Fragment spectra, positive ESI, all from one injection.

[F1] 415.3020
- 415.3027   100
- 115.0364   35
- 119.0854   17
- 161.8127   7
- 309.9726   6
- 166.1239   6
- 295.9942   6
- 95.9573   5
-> No annotation. Retention time: 6.3 min.

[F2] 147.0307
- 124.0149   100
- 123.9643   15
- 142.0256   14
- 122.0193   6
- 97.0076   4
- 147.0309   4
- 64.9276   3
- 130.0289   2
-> No annotation. Retention time: 6.6 min.

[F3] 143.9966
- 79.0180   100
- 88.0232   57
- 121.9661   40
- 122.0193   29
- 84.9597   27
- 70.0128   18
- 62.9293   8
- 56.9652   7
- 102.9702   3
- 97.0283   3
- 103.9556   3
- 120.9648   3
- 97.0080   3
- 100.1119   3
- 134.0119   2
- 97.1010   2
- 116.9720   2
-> Not annotated. Retention time: 7.0 min.

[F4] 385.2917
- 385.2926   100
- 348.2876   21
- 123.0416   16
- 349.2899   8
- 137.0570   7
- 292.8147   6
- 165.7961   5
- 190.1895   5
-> No annotation. Retention time: 7.1 min.

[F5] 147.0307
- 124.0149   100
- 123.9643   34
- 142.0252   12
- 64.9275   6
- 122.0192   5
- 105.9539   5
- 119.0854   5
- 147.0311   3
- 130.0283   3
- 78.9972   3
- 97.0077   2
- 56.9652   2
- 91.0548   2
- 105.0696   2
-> Not annotated. Retention time: 7.1 min.

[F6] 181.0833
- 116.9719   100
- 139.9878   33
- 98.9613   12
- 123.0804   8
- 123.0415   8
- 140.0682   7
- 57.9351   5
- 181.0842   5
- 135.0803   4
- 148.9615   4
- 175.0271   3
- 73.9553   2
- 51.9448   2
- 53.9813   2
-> No annotation. Retention time: 7.6 min.

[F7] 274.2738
- 274.2738   100 precursor
- 88.0758   14 C4H10NO+
- 106.0858   8 C4H12NO2+
- 102.0914   6 C5H12NO+
- 213.2368   5
- 76.0443   5
-> Ion formula C16H36NO2+; adduct and structure open. Confidence 1.00. Retention time: 7.7 min.
Structure candidates, most likely first: 30% Palmitic acid, CCCCCCCCCCCCCCCC(=O)O as [M+NH4]+; 30% Lauryldiethanolamine, CCCCCCCCCCCCN(CCO)CCO as [M+H]+; 40% other

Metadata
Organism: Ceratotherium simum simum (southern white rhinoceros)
Mass spectrometer: Q Exactive
Setting: zoo
Health: healthy
Sex: female
Material: feces
Extract: methanol-water (1:1)
Method: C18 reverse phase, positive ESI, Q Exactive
Latitude and longitude as deposited: 32.88 N, 117.23 W
Title: SD Zoo - Rhino fecal samples 2019
Keywords: Rhino, fecal
MassIVE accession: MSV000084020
